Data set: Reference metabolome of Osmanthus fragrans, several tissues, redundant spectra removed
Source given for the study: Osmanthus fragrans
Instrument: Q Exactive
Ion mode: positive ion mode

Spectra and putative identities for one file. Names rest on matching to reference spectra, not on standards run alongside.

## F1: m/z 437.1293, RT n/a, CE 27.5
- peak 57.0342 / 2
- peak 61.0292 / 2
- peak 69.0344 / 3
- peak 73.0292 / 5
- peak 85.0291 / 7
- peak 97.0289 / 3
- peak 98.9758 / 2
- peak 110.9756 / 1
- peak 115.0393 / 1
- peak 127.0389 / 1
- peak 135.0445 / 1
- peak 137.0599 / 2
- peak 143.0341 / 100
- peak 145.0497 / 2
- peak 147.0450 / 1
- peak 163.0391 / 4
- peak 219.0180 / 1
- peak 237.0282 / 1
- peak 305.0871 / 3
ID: C17H25O13+; most likely C17H24O13 as [M+H]+. No structure assigned.
Peaks:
73.0292 = C3H5O2+
85.0291 = C4H5O2+
143.0341 = C6H7O4+

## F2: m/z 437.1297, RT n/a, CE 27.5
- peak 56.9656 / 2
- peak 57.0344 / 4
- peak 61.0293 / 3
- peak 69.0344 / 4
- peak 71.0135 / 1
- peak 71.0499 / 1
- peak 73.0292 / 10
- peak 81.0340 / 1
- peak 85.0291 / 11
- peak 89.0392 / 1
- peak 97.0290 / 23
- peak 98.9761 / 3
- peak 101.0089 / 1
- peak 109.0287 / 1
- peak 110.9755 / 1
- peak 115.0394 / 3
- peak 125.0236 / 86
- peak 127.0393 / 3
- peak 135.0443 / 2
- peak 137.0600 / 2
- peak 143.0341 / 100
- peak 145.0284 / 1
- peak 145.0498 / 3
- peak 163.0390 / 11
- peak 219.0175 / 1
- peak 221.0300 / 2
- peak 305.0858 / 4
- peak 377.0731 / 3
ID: C17H25O13+; most likely C17H24O13 as [M+H]+. No structure assigned.
Peaks:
57.0344 = C3H5O+
73.0292 = C3H5O2+
85.0291 = C4H5O2+
97.0290 = C5H5O2+
125.0236 = C6H5O3+
143.0341 = C6H7O4+
163.0390 = C9H7O3+

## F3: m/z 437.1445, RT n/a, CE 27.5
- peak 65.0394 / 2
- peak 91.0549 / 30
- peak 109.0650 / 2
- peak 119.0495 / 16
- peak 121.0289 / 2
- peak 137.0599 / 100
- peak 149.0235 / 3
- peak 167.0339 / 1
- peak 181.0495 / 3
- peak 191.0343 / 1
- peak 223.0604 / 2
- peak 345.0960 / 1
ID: Composition C21H25O10+; not identified further.
Peaks:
91.0549 = C7H7+
119.0495 = C8H7O+
137.0599 = C8H9O2+

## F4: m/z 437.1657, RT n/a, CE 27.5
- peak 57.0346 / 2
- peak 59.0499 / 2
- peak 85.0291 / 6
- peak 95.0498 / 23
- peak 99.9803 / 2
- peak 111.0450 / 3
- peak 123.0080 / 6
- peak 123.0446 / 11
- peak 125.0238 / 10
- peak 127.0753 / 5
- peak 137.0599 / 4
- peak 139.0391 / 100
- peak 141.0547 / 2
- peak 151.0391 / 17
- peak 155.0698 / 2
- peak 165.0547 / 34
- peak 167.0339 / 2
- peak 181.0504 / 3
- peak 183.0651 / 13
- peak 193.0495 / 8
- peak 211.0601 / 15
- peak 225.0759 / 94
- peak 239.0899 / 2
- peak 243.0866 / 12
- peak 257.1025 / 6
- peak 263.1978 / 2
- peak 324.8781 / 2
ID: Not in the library, but it fragments like lamalbid (COC(=O)C1=COC(OC2OC(CO)C(O)C(O)C2O)C2C1C(O)C(O)C2(C)O) offset by +14.0157 = +CH2. (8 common, 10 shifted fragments) Ion C18H29O12+, neutral C18H28O12. The scaffold is a hypothesis.
Peaks:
85.0291 = C4H5O2+
95.0498 = C6H7O+
111.0450 = C6H7O2+
123.0446 = C7H7O2+
125.0238 = C6H5O3+
137.0599 = C8H9O2+
139.0391 = C7H7O3+
141.0547 = C7H9O3+
151.0391 = C8H7O3+
155.0698 = C8H11O3+
165.0547 = C9H9O3+
167.0339 = C8H7O4+
181.0504 = C9H9O4+
183.0651 = C9H11O4+
193.0495 = C10H9O4+
211.0601 = C10H11O5+
225.0759 = C11H13O5+
243.0866 = C11H15O6+
257.1025 = C12H17O6+

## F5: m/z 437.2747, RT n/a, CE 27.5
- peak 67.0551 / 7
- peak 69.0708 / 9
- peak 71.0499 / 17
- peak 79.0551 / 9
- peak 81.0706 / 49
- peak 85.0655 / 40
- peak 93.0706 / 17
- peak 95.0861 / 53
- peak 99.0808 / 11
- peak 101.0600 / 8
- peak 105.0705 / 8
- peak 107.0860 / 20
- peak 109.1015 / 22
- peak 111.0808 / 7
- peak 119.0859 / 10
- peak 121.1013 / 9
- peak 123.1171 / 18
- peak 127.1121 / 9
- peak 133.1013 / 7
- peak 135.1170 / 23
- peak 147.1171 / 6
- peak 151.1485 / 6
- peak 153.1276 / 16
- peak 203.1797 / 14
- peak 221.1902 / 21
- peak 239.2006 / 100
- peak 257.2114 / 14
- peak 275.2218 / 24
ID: C21H41O9+; most likely C21H40O9 as [M+H]+. No structure assigned.
Peaks:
67.0551 = C5H7+
69.0708 = C5H9+
71.0499 = C4H7O+
79.0551 = C6H7+
81.0706 = C6H9+
85.0655 = C5H9O+
93.0706 = C7H9+
95.0861 = C7H11+
99.0808 = C6H11O+
101.0600 = C5H9O2+
105.0705 = C8H9+
107.0860 = C8H11+
109.1015 = C8H13+
111.0808 = C7H11O+
119.0859 = C9H11+
121.1013 = C9H13+
123.1171 = C9H15+
127.1121 = C8H15O+
133.1013 = C10H13+
135.1170 = C10H15+
147.1171 = C11H15+
151.1485 = C11H19+
153.1276 = C10H17O+
203.1797 = C15H23+
221.1902 = C15H25O+
239.2006 = C15H27O2+
257.2114 = C15H29O3+
275.2218 = C15H31O4+

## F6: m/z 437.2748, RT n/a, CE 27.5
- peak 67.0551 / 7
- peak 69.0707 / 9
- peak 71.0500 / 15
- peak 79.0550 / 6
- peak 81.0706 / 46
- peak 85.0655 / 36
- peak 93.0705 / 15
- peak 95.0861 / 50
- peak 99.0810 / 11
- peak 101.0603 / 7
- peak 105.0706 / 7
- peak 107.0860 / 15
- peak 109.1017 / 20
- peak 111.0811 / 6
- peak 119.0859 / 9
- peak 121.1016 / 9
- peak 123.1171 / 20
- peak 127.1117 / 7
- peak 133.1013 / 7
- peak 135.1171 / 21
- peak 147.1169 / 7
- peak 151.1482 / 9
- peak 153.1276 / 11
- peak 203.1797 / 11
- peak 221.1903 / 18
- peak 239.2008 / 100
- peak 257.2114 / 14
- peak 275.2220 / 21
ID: C21H41O9+; most likely C21H40O9 as [M+H]+. No structure assigned.
Peaks:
67.0551 = C5H7+
69.0707 = C5H9+
71.0500 = C4H7O+
79.0550 = C6H7+
81.0706 = C6H9+
85.0655 = C5H9O+
93.0705 = C7H9+
95.0861 = C7H11+
99.0810 = C6H11O+
101.0603 = C5H9O2+
105.0706 = C8H9+
107.0860 = C8H11+
109.1017 = C8H13+
111.0811 = C7H11O+
119.0859 = C9H11+
121.1016 = C9H13+
123.1171 = C9H15+
127.1117 = C8H15O+
133.1013 = C10H13+
135.1171 = C10H15+
147.1169 = C11H15+
151.1482 = C11H19+
153.1276 = C10H17O+
203.1797 = C15H23+
221.1903 = C15H25O+
239.2008 = C15H27O2+
257.2114 = C15H29O3+
275.2220 = C15H31O4+

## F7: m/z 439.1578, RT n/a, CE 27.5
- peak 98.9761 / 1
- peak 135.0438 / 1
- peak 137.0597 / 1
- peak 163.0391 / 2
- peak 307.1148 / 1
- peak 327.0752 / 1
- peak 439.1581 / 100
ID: Unknown.

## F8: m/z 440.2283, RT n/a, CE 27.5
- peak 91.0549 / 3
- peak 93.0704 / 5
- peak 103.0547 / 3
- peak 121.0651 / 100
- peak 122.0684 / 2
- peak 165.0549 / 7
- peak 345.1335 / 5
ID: C22H34NO8+; most likely C22H30O8 as [M+NH4]+. No structure assigned.
Peaks:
93.0704 = C7H9+
121.0651 = C8H9O+
165.0549 = C9H9O3+
345.1335 = C19H21O6+ (C3H13NO2 lost)

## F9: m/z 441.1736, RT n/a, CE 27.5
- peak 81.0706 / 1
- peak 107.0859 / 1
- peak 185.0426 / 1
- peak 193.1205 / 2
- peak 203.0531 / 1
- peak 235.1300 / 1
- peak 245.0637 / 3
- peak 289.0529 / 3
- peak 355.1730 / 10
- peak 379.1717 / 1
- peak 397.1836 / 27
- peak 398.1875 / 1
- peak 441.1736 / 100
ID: C19H30NaO10+; most likely C19H30O10 as [M+Na]+. No structure assigned.
Peaks:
193.1205 = C10H18NaO2+
245.0637 = C8H14NaO7+
289.0529 = C9H14NaO9+
355.1730 = C16H28NaO7+ (C3H2O3 lost)
397.1836 = C18H30NaO8+ (CO2 lost)
441.1736 = C19H30NaO10+ (precursor)

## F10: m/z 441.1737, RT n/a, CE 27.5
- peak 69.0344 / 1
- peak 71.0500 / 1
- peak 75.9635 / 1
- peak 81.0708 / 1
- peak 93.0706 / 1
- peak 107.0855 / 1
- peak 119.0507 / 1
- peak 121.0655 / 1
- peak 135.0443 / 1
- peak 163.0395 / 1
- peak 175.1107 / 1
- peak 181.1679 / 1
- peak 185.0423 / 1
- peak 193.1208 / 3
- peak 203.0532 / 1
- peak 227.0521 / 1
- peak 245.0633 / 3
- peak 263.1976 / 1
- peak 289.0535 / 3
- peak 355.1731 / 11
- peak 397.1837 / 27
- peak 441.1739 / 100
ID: C19H30NaO10+; most likely C19H30O10 as [M+Na]+. No structure assigned.
Peaks:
81.0708 = C6H9+
163.0395 = C9H7O3+
193.1208 = C10H18NaO2+
203.0532 = C6H12NaO6+
245.0633 = C8H14NaO7+
289.0535 = C9H14NaO9+
355.1731 = C16H28NaO7+ (C3H2O3 lost)
397.1837 = C18H30NaO8+ (CO2 lost)
441.1739 = C19H30NaO10+ (precursor)

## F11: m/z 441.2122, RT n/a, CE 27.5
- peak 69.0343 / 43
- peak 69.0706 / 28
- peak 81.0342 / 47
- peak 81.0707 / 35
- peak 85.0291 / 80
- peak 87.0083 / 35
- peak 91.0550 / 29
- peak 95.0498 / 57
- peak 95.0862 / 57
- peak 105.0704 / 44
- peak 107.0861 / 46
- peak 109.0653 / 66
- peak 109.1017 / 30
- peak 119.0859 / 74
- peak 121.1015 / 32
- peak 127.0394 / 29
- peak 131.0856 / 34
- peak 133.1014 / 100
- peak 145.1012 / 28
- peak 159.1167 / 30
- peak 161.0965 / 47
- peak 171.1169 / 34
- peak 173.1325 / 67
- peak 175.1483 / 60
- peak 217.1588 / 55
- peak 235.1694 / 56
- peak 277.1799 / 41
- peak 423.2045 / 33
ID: C22H33O9+; most likely C22H32O9 as [M+H]+. No structure assigned.
Peaks:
69.0343 = C4H5O+
69.0706 = C5H9+
81.0342 = C5H5O+
81.0707 = C6H9+
85.0291 = C4H5O2+
87.0083 = C3H3O3+
91.0550 = C7H7+
95.0498 = C6H7O+
95.0862 = C7H11+
105.0704 = C8H9+
107.0861 = C8H11+
109.0653 = C7H9O+
109.1017 = C8H13+
119.0859 = C9H11+
121.1015 = C9H13+
127.0394 = C6H7O3+
131.0856 = C10H11+
133.1014 = C10H13+
145.1012 = C11H13+
159.1167 = C12H15+
161.0965 = C11H13O+
171.1169 = C13H15+
173.1325 = C13H17+
175.1483 = C13H19+
217.1588 = C15H21O+
235.1694 = C15H23O2+
277.1799 = C17H25O3+

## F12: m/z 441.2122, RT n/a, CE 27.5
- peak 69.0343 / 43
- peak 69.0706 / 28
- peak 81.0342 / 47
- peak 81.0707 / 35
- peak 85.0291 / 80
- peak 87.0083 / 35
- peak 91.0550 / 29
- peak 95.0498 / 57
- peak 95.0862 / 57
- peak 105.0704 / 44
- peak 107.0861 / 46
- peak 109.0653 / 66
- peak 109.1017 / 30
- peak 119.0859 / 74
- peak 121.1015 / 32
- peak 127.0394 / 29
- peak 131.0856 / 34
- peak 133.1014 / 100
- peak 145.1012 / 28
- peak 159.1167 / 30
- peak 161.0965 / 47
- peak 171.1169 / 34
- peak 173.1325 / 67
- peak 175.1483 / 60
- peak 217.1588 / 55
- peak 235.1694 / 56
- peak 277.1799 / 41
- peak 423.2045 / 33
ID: C22H33O9+; most likely C22H32O9 as [M+H]+. No structure assigned.
Peaks:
69.0343 = C4H5O+
69.0706 = C5H9+
81.0342 = C5H5O+
81.0707 = C6H9+
85.0291 = C4H5O2+
87.0083 = C3H3O3+
91.0550 = C7H7+
95.0498 = C6H7O+
95.0862 = C7H11+
105.0704 = C8H9+
107.0861 = C8H11+
109.0653 = C7H9O+
109.1017 = C8H13+
119.0859 = C9H11+
121.1015 = C9H13+
127.0394 = C6H7O3+
131.0856 = C10H11+
133.1014 = C10H13+
145.1012 = C11H13+
159.1167 = C12H15+
161.0965 = C11H13O+
171.1169 = C13H15+
173.1325 = C13H17+
175.1483 = C13H19+
217.1588 = C15H21O+
235.1694 = C15H23O2+
277.1799 = C17H25O3+

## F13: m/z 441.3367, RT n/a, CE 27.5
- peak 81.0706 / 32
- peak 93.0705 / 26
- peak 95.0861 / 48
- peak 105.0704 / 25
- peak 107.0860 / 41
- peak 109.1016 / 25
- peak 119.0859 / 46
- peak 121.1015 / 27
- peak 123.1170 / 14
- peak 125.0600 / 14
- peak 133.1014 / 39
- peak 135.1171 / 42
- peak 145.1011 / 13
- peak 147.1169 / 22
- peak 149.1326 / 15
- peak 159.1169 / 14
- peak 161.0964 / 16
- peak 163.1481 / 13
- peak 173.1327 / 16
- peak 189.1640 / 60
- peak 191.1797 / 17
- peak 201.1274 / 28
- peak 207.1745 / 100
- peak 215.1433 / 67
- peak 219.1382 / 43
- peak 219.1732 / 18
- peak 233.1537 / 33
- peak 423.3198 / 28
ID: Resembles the [M+H]+ spectrum of 3-Hydroxy-11-ursen-28,13-olide (CC1CCC23CCC4(C)C5(C)CCC6C(C)(C)C(O)CCC6(C)C5C=CC4(OC2=O)C3C1C, m/z 455.3520); the precursor differs by -CH2. (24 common, 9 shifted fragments) Formula C29H44O3, [M+H]+. Probably one CH2 fewer (demethylated form or lower homolog); the site is not known. The scaffold is a hypothesis.
Peaks:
81.0706 = C6H9+
93.0705 = C7H9+
95.0861 = C7H11+
105.0704 = C8H9+
107.0860 = C8H11+
109.1016 = C8H13+
119.0859 = C9H11+
121.1015 = C9H13+
123.1170 = C9H15+
133.1014 = C10H13+
135.1171 = C10H15+
145.1011 = C11H13+
147.1169 = C11H15+
149.1326 = C11H17+
159.1169 = C12H15+
163.1481 = C12H19+
173.1327 = C13H17+
189.1640 = C14H21+
191.1797 = C14H23+
207.1745 = C14H23O+
215.1433 = C15H19O+
233.1537 = C15H21O2+

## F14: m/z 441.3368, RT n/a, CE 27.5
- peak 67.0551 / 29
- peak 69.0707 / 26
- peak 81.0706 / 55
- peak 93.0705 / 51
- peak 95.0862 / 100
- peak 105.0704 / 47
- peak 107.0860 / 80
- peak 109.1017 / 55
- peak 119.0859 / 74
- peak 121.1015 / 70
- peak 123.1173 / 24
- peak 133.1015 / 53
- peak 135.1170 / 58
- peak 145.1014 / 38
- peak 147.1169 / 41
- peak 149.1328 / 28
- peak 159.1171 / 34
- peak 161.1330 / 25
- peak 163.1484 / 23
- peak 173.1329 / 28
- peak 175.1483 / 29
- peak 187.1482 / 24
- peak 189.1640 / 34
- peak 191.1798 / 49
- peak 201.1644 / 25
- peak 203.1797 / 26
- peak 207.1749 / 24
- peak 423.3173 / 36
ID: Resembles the [M+H-H2O]+ spectrum of Ursolic acid (CC1CCC2(C(=O)O)CCC3(C)C(=CCC4C5(C)CCC(O)C(C)(C)C5CCC43C)C2C1C, m/z 439.3571); the precursor differs by +O -CH2. 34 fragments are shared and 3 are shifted. That gives C29H45O3+. Treat the relationship as a lead only.
Peaks:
67.0551 = C5H7+
69.0707 = C5H9+
81.0706 = C6H9+
93.0705 = C7H9+
95.0862 = C7H11+
105.0704 = C8H9+
107.0860 = C8H11+
109.1017 = C8H13+
119.0859 = C9H11+
121.1015 = C9H13+
123.1173 = C9H15+
133.1015 = C10H13+
135.1170 = C10H15+
145.1014 = C11H13+
147.1169 = C11H15+
149.1328 = C11H17+
159.1171 = C12H15+
161.1330 = C12H17+
163.1484 = C12H19+
173.1329 = C13H17+
175.1483 = C13H19+
187.1482 = C14H19+
189.1640 = C14H21+
191.1798 = C14H23+
201.1644 = C15H21+
203.1797 = C15H23+
207.1749 = C14H23O+

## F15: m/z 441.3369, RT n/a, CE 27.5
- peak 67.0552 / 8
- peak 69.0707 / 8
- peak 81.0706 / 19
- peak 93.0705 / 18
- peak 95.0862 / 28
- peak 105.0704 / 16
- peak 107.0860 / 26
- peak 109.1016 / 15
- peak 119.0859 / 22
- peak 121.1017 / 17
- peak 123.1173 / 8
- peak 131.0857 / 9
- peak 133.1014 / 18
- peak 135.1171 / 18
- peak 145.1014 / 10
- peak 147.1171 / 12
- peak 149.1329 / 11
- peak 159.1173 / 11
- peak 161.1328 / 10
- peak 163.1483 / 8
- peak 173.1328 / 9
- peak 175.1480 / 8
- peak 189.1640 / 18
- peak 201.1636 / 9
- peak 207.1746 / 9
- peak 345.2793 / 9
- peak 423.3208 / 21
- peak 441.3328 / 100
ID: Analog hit: 3-O-acetyl-11-hydroxy-beta-boswellic acid | CC(=O)OC1CCC2(C)C(CCC3(C)C2C(O)C=C2C4C(C)C(C)CCC4(C)CCC23C)C1(C)C(=O)O | [M+H-H2O]+ | delta -56.0262 | -C3H4O. (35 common, 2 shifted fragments) That gives C29H45O3+. The link is tentative.
Peaks:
67.0552 = C5H7+
69.0707 = C5H9+
81.0706 = C6H9+
93.0705 = C7H9+
95.0862 = C7H11+
105.0704 = C8H9+
107.0860 = C8H11+
109.1016 = C8H13+
119.0859 = C9H11+
121.1017 = C9H13+
123.1173 = C9H15+
131.0857 = C10H11+
133.1014 = C10H13+
135.1171 = C10H15+
145.1014 = C11H13+
147.1171 = C11H15+
149.1329 = C11H17+
159.1173 = C12H15+
161.1328 = C12H17+
163.1483 = C12H19+
173.1328 = C13H17+
175.1480 = C13H19+
189.1640 = C14H21+
201.1636 = C15H21+
441.3328 = C29H45O3+ (precursor)

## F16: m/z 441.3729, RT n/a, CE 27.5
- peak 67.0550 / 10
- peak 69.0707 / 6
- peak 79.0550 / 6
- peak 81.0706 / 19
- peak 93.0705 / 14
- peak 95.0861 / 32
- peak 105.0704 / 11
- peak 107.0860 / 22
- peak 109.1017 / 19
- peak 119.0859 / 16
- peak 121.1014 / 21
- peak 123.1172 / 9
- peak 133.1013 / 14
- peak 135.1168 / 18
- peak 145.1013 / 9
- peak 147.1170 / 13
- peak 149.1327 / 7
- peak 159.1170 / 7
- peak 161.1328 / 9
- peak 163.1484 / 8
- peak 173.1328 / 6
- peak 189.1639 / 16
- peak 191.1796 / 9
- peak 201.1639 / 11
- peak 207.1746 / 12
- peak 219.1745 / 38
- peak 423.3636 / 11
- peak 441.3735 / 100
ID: Composition C30H49O2+; not identified further. Class: Prenol lipids.
Peaks:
67.0550 = C5H7+
69.0707 = C5H9+
79.0550 = C6H7+
81.0706 = C6H9+
93.0705 = C7H9+
95.0861 = C7H11+
105.0704 = C8H9+
107.0860 = C8H11+
109.1017 = C8H13+
119.0859 = C9H11+
121.1014 = C9H13+
123.1172 = C9H15+
133.1013 = C10H13+
135.1168 = C10H15+
145.1013 = C11H13+
147.1170 = C11H15+
149.1327 = C11H17+
159.1170 = C12H15+
161.1328 = C12H17+
163.1484 = C12H19+
173.1328 = C13H17+
189.1639 = C14H21+
191.1796 = C14H23+
201.1639 = C15H21+
207.1746 = C14H23O+
219.1745 = C15H23O+
423.3636 = C30H47O+ (H2O lost)
441.3735 = C30H49O2+ (precursor)

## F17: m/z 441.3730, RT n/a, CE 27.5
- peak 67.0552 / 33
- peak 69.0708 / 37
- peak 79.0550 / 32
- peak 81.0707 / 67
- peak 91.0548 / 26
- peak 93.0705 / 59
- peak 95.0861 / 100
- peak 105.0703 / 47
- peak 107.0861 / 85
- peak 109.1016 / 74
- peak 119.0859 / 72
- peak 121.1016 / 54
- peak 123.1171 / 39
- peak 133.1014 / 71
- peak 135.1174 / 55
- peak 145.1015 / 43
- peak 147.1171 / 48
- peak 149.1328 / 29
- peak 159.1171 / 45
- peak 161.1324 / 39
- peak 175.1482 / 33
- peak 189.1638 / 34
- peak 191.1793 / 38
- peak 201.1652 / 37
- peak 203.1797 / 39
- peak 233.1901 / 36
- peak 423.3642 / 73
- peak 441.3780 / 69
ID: C30H52O4, seen as [M+H-2H2O]+. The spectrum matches Protopanaxatriol, CC(C)=CCCC(C)(O)C1CCC2(C)C1C(O)CC1C3(C)CCC(O)C(C)(C)C3C(O)CC12C (MSI level 2). (Prenol lipids).
Peaks:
67.0552 = C5H7+
69.0708 = C5H9+
79.0550 = C6H7+
81.0707 = C6H9+
91.0548 = C7H7+
93.0705 = C7H9+
95.0861 = C7H11+
105.0703 = C8H9+
107.0861 = C8H11+
109.1016 = C8H13+
119.0859 = C9H11+
121.1016 = C9H13+
123.1171 = C9H15+
133.1014 = C10H13+
135.1174 = C10H15+
145.1015 = C11H13+
147.1171 = C11H15+
149.1328 = C11H17+
159.1171 = C12H15+
161.1324 = C12H17+
175.1482 = C13H19+
189.1638 = C14H21+
191.1793 = C14H23+
201.1652 = C15H21+
203.1797 = C15H23+
423.3642 = C30H47O+ (H2O lost)
441.3780 = C30H49O2+ (precursor)

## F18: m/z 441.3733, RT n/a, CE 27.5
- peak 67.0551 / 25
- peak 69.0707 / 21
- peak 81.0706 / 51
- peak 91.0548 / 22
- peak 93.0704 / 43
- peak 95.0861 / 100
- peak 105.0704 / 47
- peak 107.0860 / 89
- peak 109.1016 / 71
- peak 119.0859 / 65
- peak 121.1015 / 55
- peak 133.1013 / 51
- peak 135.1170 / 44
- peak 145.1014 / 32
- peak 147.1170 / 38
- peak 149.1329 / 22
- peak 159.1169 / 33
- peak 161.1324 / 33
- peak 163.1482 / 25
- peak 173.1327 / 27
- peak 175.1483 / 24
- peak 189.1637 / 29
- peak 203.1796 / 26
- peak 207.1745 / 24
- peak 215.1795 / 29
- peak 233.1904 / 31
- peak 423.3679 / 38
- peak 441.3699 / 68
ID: Neutral formula C30H52O4 ([M+H-2H2O]+); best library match Protopanaxatriol, SMILES C12(C)CC(O)C3C(C)(C)C(O)CCC3(C)C1CC(O)C1C(C(C)(O)CCC=C(C)C)CCC12C. Stereochemistry is not determined. (Lipids and lipid-like molecules > Prenol lipids).
Peaks:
67.0551 = C5H7+
69.0707 = C5H9+ (*CC=C(C)C)
81.0706 = C6H9+
91.0548 = C7H7+
93.0704 = C7H9+
95.0861 = C7H11+
105.0704 = C8H9+
107.0860 = C8H11+
109.1016 = C8H13+
119.0859 = C9H11+
121.1015 = C9H13+
133.1013 = C10H13+
135.1170 = C10H15+
145.1014 = C11H13+
147.1170 = C11H15+
149.1329 = C11H17+
159.1169 = C12H15+
161.1324 = C12H17+
163.1482 = C12H19+
173.1327 = C13H17+
175.1483 = C13H19+
189.1637 = C14H21+
203.1796 = C15H23+
207.1745 = C14H23O+
215.1795 = C16H23+
441.3699 = C30H49O2+ (precursor)

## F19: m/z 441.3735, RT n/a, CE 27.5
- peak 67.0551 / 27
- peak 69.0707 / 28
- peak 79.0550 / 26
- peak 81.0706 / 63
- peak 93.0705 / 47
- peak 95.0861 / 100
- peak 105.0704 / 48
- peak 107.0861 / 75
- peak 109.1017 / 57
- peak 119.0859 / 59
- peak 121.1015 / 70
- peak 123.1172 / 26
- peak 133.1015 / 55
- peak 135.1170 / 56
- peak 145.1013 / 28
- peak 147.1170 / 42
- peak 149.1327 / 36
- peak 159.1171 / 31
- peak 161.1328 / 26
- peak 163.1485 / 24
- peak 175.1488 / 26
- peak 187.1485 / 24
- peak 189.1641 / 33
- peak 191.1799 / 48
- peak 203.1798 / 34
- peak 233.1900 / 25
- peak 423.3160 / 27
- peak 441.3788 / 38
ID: Composition C30H49O2+; not identified further. Class: Prenol lipids.
Peaks:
67.0551 = C5H7+
69.0707 = C5H9+
79.0550 = C6H7+
81.0706 = C6H9+
93.0705 = C7H9+
95.0861 = C7H11+
105.0704 = C8H9+
107.0861 = C8H11+
109.1017 = C8H13+
119.0859 = C9H11+
121.1015 = C9H13+
123.1172 = C9H15+
133.1015 = C10H13+
135.1170 = C10H15+
145.1013 = C11H13+
147.1170 = C11H15+
149.1327 = C11H17+
159.1171 = C12H15+
161.1328 = C12H17+
163.1485 = C12H19+
175.1488 = C13H19+
187.1485 = C14H19+
189.1641 = C14H21+
191.1799 = C14H23+
203.1798 = C15H23+
233.1900 = C16H25O+
441.3788 = C30H49O2+ (precursor)

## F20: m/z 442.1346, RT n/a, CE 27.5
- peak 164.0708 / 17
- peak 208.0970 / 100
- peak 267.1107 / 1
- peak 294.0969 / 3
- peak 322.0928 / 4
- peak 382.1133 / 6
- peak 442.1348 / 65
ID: Precursor ion composition C19H24NO11+; no structure assigned.
Peaks:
164.0708 = C9H10NO2+
208.0970 = C11H14NO3+
322.0928 = C15H16NO7+
382.1133 = C17H20NO9+ (C2H4O2 lost)
442.1348 = C19H24NO11+ (precursor)

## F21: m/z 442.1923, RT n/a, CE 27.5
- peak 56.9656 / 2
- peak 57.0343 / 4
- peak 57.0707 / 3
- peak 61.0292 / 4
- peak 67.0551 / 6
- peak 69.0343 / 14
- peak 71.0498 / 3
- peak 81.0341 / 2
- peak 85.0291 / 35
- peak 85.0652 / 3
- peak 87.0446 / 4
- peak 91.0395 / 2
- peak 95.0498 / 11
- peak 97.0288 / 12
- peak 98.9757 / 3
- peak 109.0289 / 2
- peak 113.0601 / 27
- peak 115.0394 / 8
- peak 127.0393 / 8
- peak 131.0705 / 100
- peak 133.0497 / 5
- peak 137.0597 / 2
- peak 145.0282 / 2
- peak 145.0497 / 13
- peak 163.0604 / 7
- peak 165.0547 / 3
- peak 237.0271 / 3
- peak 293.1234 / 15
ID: C17H32NO12+; most likely C17H28O12 as [M+NH4]+. No structure assigned.
Peaks:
57.0343 = C3H5O+
67.0551 = C5H7+
69.0343 = C4H5O+
85.0291 = C4H5O2+
87.0446 = C4H7O2+
95.0498 = C6H7O+
97.0288 = C5H5O2+
113.0601 = C6H9O2+
115.0394 = C5H7O3+
127.0393 = C6H7O3+
131.0705 = C6H11O3+
133.0497 = C5H9O4+
145.0497 = C6H9O4+
163.0604 = C6H11O5+
293.1234 = C12H21O8+

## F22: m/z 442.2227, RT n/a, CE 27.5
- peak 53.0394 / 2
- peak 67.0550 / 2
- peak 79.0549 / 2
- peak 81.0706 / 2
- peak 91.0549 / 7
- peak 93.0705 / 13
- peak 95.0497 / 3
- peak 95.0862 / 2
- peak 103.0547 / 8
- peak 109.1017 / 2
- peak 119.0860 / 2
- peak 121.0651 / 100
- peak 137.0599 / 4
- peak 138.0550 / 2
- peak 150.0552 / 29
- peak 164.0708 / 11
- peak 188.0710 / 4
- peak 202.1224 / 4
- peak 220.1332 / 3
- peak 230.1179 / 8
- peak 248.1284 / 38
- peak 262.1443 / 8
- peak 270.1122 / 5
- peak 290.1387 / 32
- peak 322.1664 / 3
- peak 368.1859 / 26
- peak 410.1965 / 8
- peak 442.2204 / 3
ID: Composition C25H32NO6+; not identified further.
Peaks:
91.0549 = C7H7+
93.0705 = C7H9+
103.0547 = C8H7+
121.0651 = C8H9O+
150.0552 = C8H8NO2+
164.0708 = C9H10NO2+
230.1179 = C14H16NO2+
248.1284 = C14H18NO3+
262.1443 = C15H20NO3+
270.1122 = C16H16NO3+
290.1387 = C16H20NO4+
368.1859 = C22H26NO4+ (C3H6O2 lost)
410.1965 = C24H28NO5+ (CH4O lost)
442.2204 = C25H32NO6+ (precursor)
